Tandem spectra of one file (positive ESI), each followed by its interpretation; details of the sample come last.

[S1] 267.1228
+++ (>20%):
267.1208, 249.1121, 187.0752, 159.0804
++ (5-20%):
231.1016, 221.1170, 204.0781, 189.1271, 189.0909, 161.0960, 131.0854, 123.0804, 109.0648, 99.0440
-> C14H19O5+; most likely C14H18O5 as [M+H]+. No structure assigned. RT 2.8 min.
Peak formulas, by exact mass: 267.1208 C14H19O5+ (precursor) | 249.1121 C14H17O4+ (loss of H2O) | 231.1016 C14H15O3+ (loss of 2 H2O) | 221.1170 C13H17O3+ (loss of CH2O2) | 204.0781 C12H12O3+• | 189.1271 C13H17O+ (loss of CH2O4) | 189.0909 C12H13O2+ (loss of C2H6O3) | 187.0752 C12H11O2+ (loss of C2H8O3) | 161.0960 C11H13O+ | 159.0804 C11H11O+ | 131.0854 C10H11+ | 109.0648 C7H9O+ | 99.0440 C5H7O2+

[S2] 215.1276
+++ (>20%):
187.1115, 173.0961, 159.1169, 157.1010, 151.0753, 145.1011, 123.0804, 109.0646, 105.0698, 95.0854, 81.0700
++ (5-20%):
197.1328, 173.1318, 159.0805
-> Ion formula C11H19O4+; adduct and structure open. May be an in-source fragment. RT 3.0 min.
Peak formulas, by exact mass: 151.0753 C9H11O2+ (loss of C2H8O2) | 109.0646 C7H9O+ | 105.0698 C8H9+ | 95.0854 C7H11+ | 81.0700 C6H9+

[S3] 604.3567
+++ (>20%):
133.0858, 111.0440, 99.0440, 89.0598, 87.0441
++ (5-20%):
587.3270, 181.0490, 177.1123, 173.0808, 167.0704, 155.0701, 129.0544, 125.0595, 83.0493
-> C26H54NO14+; most likely C26H50O14 as [M+NH4]+. No structure assigned. RT 2.8 min.
Peak formulas, by exact mass: 587.3270 C26H51O14+ (loss of NH3) | 181.0490 C9H9O4+ | 177.1123 C8H17O4+ | 173.0808 C8H13O4+ | 167.0704 C9H11O3+ | 155.0701 C8H11O3+ | 133.0858 C6H13O3+ | 129.0544 C6H9O3+ | 125.0595 C7H9O2+ | 111.0440 C6H7O2+ | 99.0440 C5H7O2+ | 89.0598 C4H9O2+ | 87.0441 C4H7O2+ | 83.0493 C5H7O+

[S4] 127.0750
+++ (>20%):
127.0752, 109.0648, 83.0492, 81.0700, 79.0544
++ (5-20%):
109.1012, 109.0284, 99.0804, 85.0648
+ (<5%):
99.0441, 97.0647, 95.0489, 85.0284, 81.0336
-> Ion formula C7H11O2+; adduct and structure open. RT 2.7 min.
Peak formulas, by exact mass: 127.0752 C7H11O2+ (precursor) | 109.0648 C7H9O+ (loss of H2O) | 99.0804 C6H11O+ (loss of CO) | 85.0648 C5H9O+ (loss of C2H2O) | 83.0492 C5H7O+ (loss of C2H4O) | 81.0700 C6H9+ (loss of CH2O2) | 79.0544 C6H7+ (loss of CH4O2)

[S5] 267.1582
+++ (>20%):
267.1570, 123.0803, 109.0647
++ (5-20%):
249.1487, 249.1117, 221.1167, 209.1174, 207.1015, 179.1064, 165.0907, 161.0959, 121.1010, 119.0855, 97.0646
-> Not annotated. RT 2.8 min.

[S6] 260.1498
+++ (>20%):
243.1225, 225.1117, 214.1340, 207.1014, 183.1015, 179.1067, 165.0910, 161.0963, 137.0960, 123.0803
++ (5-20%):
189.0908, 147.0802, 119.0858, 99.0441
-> C12H22NO5+; most likely C12H18O5 as [M+NH4]+. No structure assigned. RT 2.8 min.
Peak formulas, by exact mass: 243.1225 C12H19O5+ (loss of NH3) | 225.1117 C12H17O4+ (loss of H2O + NH3) | 207.1014 C12H15O3+ (loss of 2 H2O + NH3) | 189.0908 C12H13O2+ (loss of H9NO3) | 183.1015 C10H15O3+ (loss of C2H7NO2) | 179.1067 C11H15O2+ (loss of CH7NO3) | 165.0910 C10H13O2+ (loss of C2H9NO3) | 161.0963 C11H13O+ (loss of CH9NO4) | 147.0802 C10H11O+ | 137.0960 C9H13O+ | 119.0858 C9H11+ | 99.0441 C5H7O2+
Structure candidates for C12H18O5 [M+NH4]+, most likely first: O=C(O)CC1CCC2OC3CC2(CCC3O)O1: 0.09 | 8-hydroxy-2,7-dimethyldeca-2,4-dienedioic acid, CC(=CC=CCC(C)C(O)CC(=O)O)C(=O)O: 0.04 | not listed: 0.87

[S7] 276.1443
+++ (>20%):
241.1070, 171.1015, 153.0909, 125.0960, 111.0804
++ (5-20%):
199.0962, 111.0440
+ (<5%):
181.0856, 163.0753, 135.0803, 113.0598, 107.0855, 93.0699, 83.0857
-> Ion formula C12H22NO6+; adduct and structure open. RT 3.0 min.
Peak formulas, by exact mass: 241.1070 C12H17O5+ (loss of H2O + NH3) | 199.0962 C10H15O4+ (loss of C2H7NO2) | 171.1015 C9H15O3+ | 153.0909 C9H13O2+ | 135.0803 C9H11O+ | 125.0960 C8H13O+ | 111.0804 C7H11O+ | 111.0440 C6H7O2+

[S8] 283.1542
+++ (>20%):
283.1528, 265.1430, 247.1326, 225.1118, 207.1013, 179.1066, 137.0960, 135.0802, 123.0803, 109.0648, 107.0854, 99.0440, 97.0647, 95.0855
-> Ion formula C15H23O5+; adduct and structure open. RT 3.0 min.
Peak formulas, by exact mass: 283.1528 C15H23O5+ (precursor) | 265.1430 C15H21O4+ (loss of H2O) | 247.1326 C15H19O3+ (loss of 2 H2O) | 225.1118 C12H17O4+ (loss of C3H6O) | 207.1013 C12H15O3+ (loss of C3H8O2) | 179.1066 C11H15O2+ | 137.0960 C9H13O+ | 135.0802 C9H11O+ | 109.0648 C7H9O+ | 107.0854 C8H11+ | 99.0440 C5H7O2+ | 97.0647 C6H9O+ | 95.0855 C7H11+

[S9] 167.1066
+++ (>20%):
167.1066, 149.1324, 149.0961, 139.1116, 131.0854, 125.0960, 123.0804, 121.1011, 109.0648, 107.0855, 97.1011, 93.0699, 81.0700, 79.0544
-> Ion formula C10H15O2+; adduct and structure open. RT 2.9 min.
Peak formulas, by exact mass: 167.1066 C10H15O2+ (precursor) | 149.0961 C10H13O+ (loss of H2O) | 139.1116 C9H15O+ (loss of CO) | 131.0854 C10H11+ (loss of 2 H2O) | 125.0960 C8H13O+ (loss of C2H2O) | 109.0648 C7H9O+ (loss of C3H6O) | 107.0855 C8H11+ (loss of C2H4O2) | 97.1011 C7H13+ (loss of C3H2O2) | 93.0699 C7H9+ (loss of C3H6O2) | 81.0700 C6H9+ (loss of C4H6O2) | 79.0544 C6H7+ (loss of C4H8O2)

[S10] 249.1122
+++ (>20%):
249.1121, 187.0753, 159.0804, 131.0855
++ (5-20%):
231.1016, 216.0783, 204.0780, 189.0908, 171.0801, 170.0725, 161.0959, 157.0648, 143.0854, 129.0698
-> Ion formula C14H17O4+; adduct and structure open. RT 2.9 min.
Peak formulas, by exact mass: 249.1121 C14H17O4+ (precursor) | 231.1016 C14H15O3+ (loss of H2O) | 216.0783 C13H12O3+• | 204.0780 C12H12O3+• | 189.0908 C12H13O2+ (loss of C2H4O2) | 187.0753 C12H11O2+ (loss of C2H6O2) | 171.0801 C12H11O+ (loss of C2H6O3) | 170.0725 C12H10O+• | 161.0959 C11H13O+ (loss of C3H4O3) | 159.0804 C11H11O+ (loss of C3H6O3) | 157.0648 C11H9O+ (loss of C3H8O3) | 143.0854 C11H11+ | 131.0855 C10H11+ | 129.0698 C10H9+

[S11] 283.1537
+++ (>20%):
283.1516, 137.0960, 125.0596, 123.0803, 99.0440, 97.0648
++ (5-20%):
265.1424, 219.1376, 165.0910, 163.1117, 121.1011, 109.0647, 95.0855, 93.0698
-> Ion formula C15H23O5+; adduct and structure open. RT 3.1 min.
Peak formulas, by exact mass: 283.1516 C15H23O5+ (precursor) | 265.1424 C15H21O4+ (loss of H2O) | 219.1376 C14H19O2+ (loss of CH2O2 + H2O) | 165.0910 C10H13O2+ | 163.1117 C11H15O+ | 137.0960 C9H13O+ | 125.0596 C7H9O2+ | 109.0647 C7H9O+ | 99.0440 C5H7O2+ | 97.0648 C6H9O+ | 95.0855 C7H11+ | 93.0698 C7H9+

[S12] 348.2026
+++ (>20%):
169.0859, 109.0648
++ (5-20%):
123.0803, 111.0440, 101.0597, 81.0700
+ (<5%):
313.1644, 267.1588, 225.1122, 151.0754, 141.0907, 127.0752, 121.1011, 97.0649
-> C16H30NO7+; most likely C16H26O7 as [M+NH4]+. No structure assigned. RT 2.7 min.
Peak formulas, by exact mass: 313.1644 C16H25O6+ (loss of H2O + NH3) | 169.0859 C9H13O3+ | 111.0440 C6H7O2+ | 109.0648 C7H9O+ | 101.0597 C5H9O2+ | 81.0700 C6H9+

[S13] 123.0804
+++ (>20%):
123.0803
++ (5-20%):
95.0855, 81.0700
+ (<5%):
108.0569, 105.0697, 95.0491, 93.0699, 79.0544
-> Ion formula C8H11O+; adduct and structure open. RT 2.9 min.
Peak formulas, by exact mass: 108.0569 C7H8O+• | 105.0697 C8H9+ (loss of H2O) | 95.0855 C7H11+ (loss of CO) | 95.0491 C6H7O+ (loss of C2H4) | 93.0699 C7H9+ (loss of CH2O) | 81.0700 C6H9+ (loss of C2H2O) | 79.0544 C6H7+ (loss of C2H4O)

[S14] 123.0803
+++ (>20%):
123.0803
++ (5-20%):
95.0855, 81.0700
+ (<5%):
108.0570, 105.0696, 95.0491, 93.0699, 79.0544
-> Ion formula C8H11O+; adduct and structure open. RT 3.0 min.
Peak formulas, by exact mass: 105.0696 C8H9+ (loss of H2O) | 95.0855 C7H11+ (loss of CO) | 95.0491 C6H7O+ (loss of C2H4) | 93.0699 C7H9+ (loss of CH2O) | 81.0700 C6H9+ (loss of C2H2O) | 79.0544 C6H7+ (loss of C2H4O)

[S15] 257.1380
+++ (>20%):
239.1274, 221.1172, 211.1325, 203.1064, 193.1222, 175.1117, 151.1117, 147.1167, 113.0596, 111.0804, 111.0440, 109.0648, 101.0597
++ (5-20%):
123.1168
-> Ion formula C13H21O5+; adduct and structure open. RT 2.9 min.
Peak formulas, by exact mass: 239.1274 C13H19O4+ (loss of H2O) | 221.1172 C13H17O3+ (loss of 2 H2O) | 211.1325 C12H19O3+ (loss of CH2O2) | 203.1064 C13H15O2+ (loss of 3 H2O) | 193.1222 C12H17O2+ (loss of CH2O2 + H2O) | 175.1117 C12H15O+ (loss of CH6O4) | 151.1117 C10H15O+ | 147.1167 C11H15+ | 123.1168 C9H15+ | 113.0596 C6H9O2+ | 111.0804 C7H11O+ | 111.0440 C6H7O2+ | 109.0648 C7H9O+ | 101.0597 C5H9O2+

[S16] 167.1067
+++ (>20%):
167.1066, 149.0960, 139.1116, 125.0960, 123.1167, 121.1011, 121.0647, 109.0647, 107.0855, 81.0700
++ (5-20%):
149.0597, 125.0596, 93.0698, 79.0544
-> Ion formula C10H15O2+; adduct and structure open. RT 2.8 min.
Peak formulas, by exact mass: 167.1066 C10H15O2+ (precursor) | 149.0960 C10H13O+ (loss of H2O) | 139.1116 C9H15O+ (loss of CO) | 125.0960 C8H13O+ (loss of C2H2O) | 125.0596 C7H9O2+ (loss of C3H6) | 123.1167 C9H15+ (loss of CO2) | 121.0647 C8H9O+ (loss of C2H6O) | 109.0647 C7H9O+ (loss of C3H6O) | 107.0855 C8H11+ (loss of C2H4O2) | 93.0698 C7H9+ (loss of C3H6O2) | 81.0700 C6H9+ (loss of C4H6O2) | 79.0544 C6H7+ (loss of C4H8O2)

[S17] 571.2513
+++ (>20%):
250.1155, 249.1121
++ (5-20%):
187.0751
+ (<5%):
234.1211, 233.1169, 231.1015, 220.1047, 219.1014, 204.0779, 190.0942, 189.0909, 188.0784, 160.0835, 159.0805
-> No annotation. RT 2.9 min.

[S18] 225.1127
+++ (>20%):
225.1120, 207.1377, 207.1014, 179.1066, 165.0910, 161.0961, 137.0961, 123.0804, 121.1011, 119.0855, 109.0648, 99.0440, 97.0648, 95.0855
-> Ion formula C12H17O4+; adduct and structure open. RT 2.8 min.
Peak formulas, by exact mass: 225.1120 C12H17O4+ (precursor) | 207.1014 C12H15O3+ (loss of H2O) | 179.1066 C11H15O2+ (loss of CH2O2) | 165.0910 C10H13O2+ (loss of C2H4O2) | 161.0961 C11H13O+ (loss of CH2O2 + H2O) | 137.0961 C9H13O+ (loss of C3H4O3) | 119.0855 C9H11+ | 109.0648 C7H9O+ | 99.0440 C5H7O2+ | 97.0648 C6H9O+ | 95.0855 C7H11+

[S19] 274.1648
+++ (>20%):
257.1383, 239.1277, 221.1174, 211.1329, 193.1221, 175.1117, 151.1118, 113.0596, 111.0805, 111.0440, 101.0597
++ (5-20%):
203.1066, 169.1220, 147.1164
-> C13H24NO5+; most likely C13H20O5 as [M+NH4]+. No structure assigned. RT 3.0 min.
Peak formulas, by exact mass: 257.1383 C13H21O5+ (loss of NH3) | 239.1277 C13H19O4+ (loss of H2O + NH3) | 221.1174 C13H17O3+ (loss of 2 H2O + NH3) | 211.1329 C12H19O3+ (loss of CH5NO2) | 203.1066 C13H15O2+ (loss of H9NO3) | 193.1221 C12H17O2+ (loss of CH7NO3) | 175.1117 C12H15O+ (loss of CH9NO4) | 169.1220 C10H17O2+ | 151.1118 C10H15O+ | 147.1164 C11H15+ | 113.0596 C6H9O2+ | 111.0805 C7H11O+ | 111.0440 C6H7O2+ | 101.0597 C5H9O2+
Structure candidates for C13H20O5 [M+NH4]+, most likely first: CC1CC(C)(C2OC(=O)C(C)C(O)C2C)OC1=O: 0.37 | CC(=O)C1(C)CC2(O)CC(C)(C(C)=O)OC2(C)O1: 0.08 | not listed: 0.55

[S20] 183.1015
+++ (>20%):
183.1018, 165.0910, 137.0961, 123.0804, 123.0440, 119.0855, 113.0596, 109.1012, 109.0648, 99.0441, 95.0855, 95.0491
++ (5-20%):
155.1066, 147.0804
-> Ion formula C10H15O3+; adduct and structure open. RT 2.8 min.
Peak formulas, by exact mass: 183.1018 C10H15O3+ (precursor) | 165.0910 C10H13O2+ (loss of H2O) | 155.1066 C9H15O2+ (loss of CO) | 147.0804 C10H11O+ (loss of 2 H2O) | 137.0961 C9H13O+ (loss of CH2O2) | 123.0440 C7H7O2+ (loss of C3H8O) | 119.0855 C9H11+ (loss of CH2O2 + H2O) | 113.0596 C6H9O2+ (loss of C4H6O) | 109.1012 C8H13+ (loss of C2H2O3) | 109.0648 C7H9O+ (loss of C3H6O2) | 99.0441 C5H7O2+ (loss of C5H8O) | 95.0855 C7H11+ (loss of C3H4O3) | 95.0491 C6H7O+ (loss of C4H8O2)

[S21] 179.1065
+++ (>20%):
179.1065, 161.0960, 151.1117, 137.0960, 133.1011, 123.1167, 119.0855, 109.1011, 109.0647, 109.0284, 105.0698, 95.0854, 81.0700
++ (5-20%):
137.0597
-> Ion formula C11H15O2+; adduct and structure open. RT 3.0 min.
Peak formulas, by exact mass: 179.1065 C11H15O2+ (precursor) | 161.0960 C11H13O+ (loss of H2O) | 151.1117 C10H15O+ (loss of CO) | 137.0960 C9H13O+ (loss of C2H2O) | 137.0597 C8H9O2+ (loss of C3H6) | 133.1011 C10H13+ (loss of CH2O2) | 123.1167 C9H15+ (loss of C2O2) | 119.0855 C9H11+ (loss of C2H4O2) | 109.1011 C8H13+ (loss of C3H2O2) | 109.0647 C7H9O+ (loss of C4H6O) | 109.0284 C6H5O2+ (loss of C5H10) | 105.0698 C8H9+ (loss of C3H6O2) | 95.0854 C7H11+ (loss of C4H4O2) | 81.0700 C6H9+ (loss of C5H6O2)

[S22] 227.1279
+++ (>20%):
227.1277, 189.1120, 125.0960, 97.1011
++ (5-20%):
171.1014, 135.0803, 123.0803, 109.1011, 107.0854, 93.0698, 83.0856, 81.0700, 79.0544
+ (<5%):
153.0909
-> Ion formula C12H19O4+; adduct and structure open. May be an in-source fragment. RT 3.0 min.
Peak formulas, by exact mass: 227.1277 C12H19O4+ (precursor) | 189.1120 C9H17O4+ (loss of C3H2) | 171.1014 C9H15O3+ (loss of C3H4O) | 153.0909 C9H13O2+ (loss of C3H6O2) | 135.0803 C9H11O+ (loss of C3H8O3) | 125.0960 C8H13O+ | 109.1011 C8H13+ | 107.0854 C8H11+ | 97.1011 C7H13+ | 93.0698 C7H9+ | 83.0856 C6H11+ | 81.0700 C6H9+ | 79.0544 C6H7+

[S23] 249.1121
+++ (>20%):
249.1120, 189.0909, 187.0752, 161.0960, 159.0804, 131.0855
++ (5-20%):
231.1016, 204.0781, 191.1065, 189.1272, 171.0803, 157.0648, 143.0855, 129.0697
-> Ion formula C14H17O4+; adduct and structure open. RT 2.8 min.
Peak formulas, by exact mass: 249.1120 C14H17O4+ (precursor) | 231.1016 C14H15O3+ (loss of H2O) | 204.0781 C12H12O3+• | 191.1065 C12H15O2+ (loss of C2H2O2) | 189.0909 C12H13O2+ (loss of C2H4O2) | 187.0752 C12H11O2+ (loss of C2H6O2) | 171.0803 C12H11O+ (loss of C2H6O3) | 161.0960 C11H13O+ (loss of C3H4O3) | 159.0804 C11H11O+ (loss of C3H6O3) | 157.0648 C11H9O+ (loss of C3H8O3) | 143.0855 C11H11+ | 131.0855 C10H11+ | 129.0697 C10H9+

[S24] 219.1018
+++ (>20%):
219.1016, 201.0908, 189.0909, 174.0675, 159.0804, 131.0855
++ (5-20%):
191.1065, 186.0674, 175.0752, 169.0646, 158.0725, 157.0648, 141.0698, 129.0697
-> Ion formula C13H15O3+; adduct and structure open. RT 3.0 min.
Peak formulas, by exact mass: 219.1016 C13H15O3+ (precursor) | 201.0908 C13H13O2+ (loss of H2O) | 191.1065 C12H15O2+ (loss of CO) | 189.0909 C12H13O2+ (loss of CH2O) | 186.0674 C12H10O2+• | 175.0752 C11H11O2+ (loss of C2H4O) | 174.0675 C11H10O2+• | 169.0646 C12H9O+ (loss of CH6O2) | 159.0804 C11H11O+ (loss of C2H4O2) | 157.0648 C11H9O+ (loss of C2H6O2) | 141.0698 C11H9+ (loss of C2H6O3) | 131.0855 C10H11+ (loss of C3H4O3) | 129.0697 C10H9+ (loss of C3H6O3)

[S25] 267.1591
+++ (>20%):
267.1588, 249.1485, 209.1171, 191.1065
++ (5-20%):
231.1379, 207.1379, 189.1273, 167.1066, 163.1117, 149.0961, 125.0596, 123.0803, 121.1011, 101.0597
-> Ion formula C15H23O4+; adduct and structure open. RT 3.1 min.
Peak formulas, by exact mass: 267.1588 C15H23O4+ (precursor) | 249.1485 C15H21O3+ (loss of H2O) | 231.1379 C15H19O2+ (loss of 2 H2O) | 209.1171 C12H17O3+ (loss of C3H6O) | 207.1379 C13H19O2+ (loss of C2H4O2) | 191.1065 C12H15O2+ (loss of C3H8O2) | 189.1273 C13H17O+ (loss of C2H6O3) | 167.1066 C10H15O2+ | 163.1117 C11H15O+ | 149.0961 C10H13O+ | 125.0596 C7H9O2+ | 101.0597 C5H9O2+

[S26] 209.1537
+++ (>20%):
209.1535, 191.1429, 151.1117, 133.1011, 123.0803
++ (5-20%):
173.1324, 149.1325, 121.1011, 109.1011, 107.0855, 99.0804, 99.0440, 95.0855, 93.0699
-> Ion formula C13H21O2+; adduct and structure open. RT 2.9 min.
Peak formulas, by exact mass: 209.1535 C13H21O2+ (precursor) | 191.1429 C13H19O+ (loss of H2O) | 173.1324 C13H17+ (loss of 2 H2O) | 151.1117 C10H15O+ (loss of C3H6O) | 149.1325 C11H17+ (loss of C2H4O2) | 133.1011 C10H13+ (loss of C3H8O2) | 109.1011 C8H13+ | 107.0855 C8H11+ | 99.0804 C6H11O+ | 99.0440 C5H7O2+ | 95.0855 C7H11+ | 93.0699 C7H9+

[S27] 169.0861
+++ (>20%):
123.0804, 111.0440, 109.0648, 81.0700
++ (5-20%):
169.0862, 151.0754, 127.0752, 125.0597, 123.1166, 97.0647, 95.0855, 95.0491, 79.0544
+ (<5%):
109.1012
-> Ion formula C9H13O3+; adduct and structure open. RT 2.9 min.
Peak formulas, by exact mass: 169.0862 C9H13O3+ (precursor) | 151.0754 C9H11O2+ (loss of H2O) | 127.0752 C7H11O2+ (loss of C2H2O) | 125.0597 C7H9O2+ (loss of C2H4O) | 111.0440 C6H7O2+ (loss of C3H6O) | 109.0648 C7H9O+ (loss of C2H4O2) | 97.0647 C6H9O+ (loss of C3H4O2) | 95.0855 C7H11+ (loss of C2H2O3) | 95.0491 C6H7O+ (loss of C3H6O2) | 81.0700 C6H9+ (loss of C3H4O3) | 79.0544 C6H7+ (loss of C3H6O3)

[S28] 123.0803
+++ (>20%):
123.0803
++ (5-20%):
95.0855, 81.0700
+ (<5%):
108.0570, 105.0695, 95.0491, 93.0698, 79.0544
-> Ion formula C8H11O+; adduct and structure open. RT 2.7 min.
Peak formulas, by exact mass: 108.0570 C7H8O+• | 105.0695 C8H9+ (loss of H2O) | 95.0855 C7H11+ (loss of CO) | 95.0491 C6H7O+ (loss of C2H4) | 93.0698 C7H9+ (loss of CH2O) | 81.0700 C6H9+ (loss of C2H2O) | 79.0544 C6H7+ (loss of C2H4O)

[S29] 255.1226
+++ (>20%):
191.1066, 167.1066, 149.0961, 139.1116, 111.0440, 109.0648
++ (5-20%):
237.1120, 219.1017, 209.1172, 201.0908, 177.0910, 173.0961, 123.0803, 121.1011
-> Ion formula C13H19O5+; adduct and structure open. RT 2.8 min.
Peak formulas, by exact mass: 237.1120 C13H17O4+ (loss of H2O) | 219.1017 C13H15O3+ (loss of 2 H2O) | 209.1172 C12H17O3+ (loss of CH2O2) | 201.0908 C13H13O2+ (loss of 3 H2O) | 191.1066 C12H15O2+ (loss of CH2O2 + H2O) | 177.0910 C11H13O2+ (loss of C2H6O3) | 173.0961 C12H13O+ (loss of CH6O4) | 167.1066 C10H15O2+ (loss of C3H4O3) | 149.0961 C10H13O+ | 139.1116 C9H15O+ | 111.0440 C6H7O2+ | 109.0648 C7H9O+

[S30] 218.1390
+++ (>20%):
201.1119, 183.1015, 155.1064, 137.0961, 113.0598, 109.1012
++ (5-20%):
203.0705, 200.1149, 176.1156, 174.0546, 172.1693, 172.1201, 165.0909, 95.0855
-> C10H20NO4+; most likely C10H16O4 as [M+NH4]+. No structure assigned. RT 2.8 min.
Peak formulas, by exact mass: 201.1119 C10H17O4+ (loss of NH3) | 183.1015 C10H15O3+ (loss of H2O + NH3) | 165.0909 C10H13O2+ (loss of 2 H2O + NH3) | 155.1064 C9H15O2+ (loss of CH5NO2) | 137.0961 C9H13O+ (loss of CH7NO3) | 113.0598 C6H9O2+ | 109.1012 C8H13+ | 95.0855 C7H11+

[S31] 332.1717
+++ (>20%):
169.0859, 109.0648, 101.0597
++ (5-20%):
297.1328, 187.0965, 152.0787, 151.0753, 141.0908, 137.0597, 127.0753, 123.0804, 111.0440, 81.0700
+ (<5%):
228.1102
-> C15H26NO7+; most likely C15H22O7 as [M+NH4]+. No structure assigned. RT 2.9 min.
Peak formulas, by exact mass: 297.1328 C15H21O6+ (loss of H2O + NH3) | 187.0965 C9H15O4+ | 169.0859 C9H13O3+ | 151.0753 C9H11O2+ | 141.0908 C8H13O2+ | 137.0597 C8H9O2+ | 127.0753 C7H11O2+ | 111.0440 C6H7O2+ | 109.0648 C7H9O+ | 101.0597 C5H9O2+ | 81.0700 C6H9+

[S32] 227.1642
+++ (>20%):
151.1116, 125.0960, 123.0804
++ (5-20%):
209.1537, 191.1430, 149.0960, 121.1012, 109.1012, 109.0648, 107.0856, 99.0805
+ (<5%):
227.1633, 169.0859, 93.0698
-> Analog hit: 10-Hydroxydecanoic acid | O=C(O)CCCCCCCCCO | [M+H-H2O]+ | delta +56.0262 | +C3H4O. That gives C13H23O3+. The formula is firmer than the structure. RT 3.0 min.
Peak formulas, by exact mass: 227.1633 C13H23O3+ (precursor) | 209.1537 C13H21O2+ (loss of H2O) | 191.1430 C13H19O+ (loss of 2 H2O) | 151.1116 C10H15O+ (loss of C3H8O2) | 149.0960 C10H13O+ (loss of C3H10O2) | 125.0960 C8H13O+ | 109.1012 C8H13+ | 107.0856 C8H11+ | 99.0805 C6H11O+ | 93.0698 C7H9+

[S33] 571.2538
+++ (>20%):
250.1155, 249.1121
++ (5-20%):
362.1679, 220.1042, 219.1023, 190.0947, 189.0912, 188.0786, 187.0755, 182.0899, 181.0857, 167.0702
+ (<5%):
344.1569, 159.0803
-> Unassigned. RT 2.9 min.

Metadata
Organism listed for the study: Homo sapiens
Instrument: Q Exactive
Setting: house
Material: surface swab
Extract: ethanol
Dataset: Homechem LCMS data
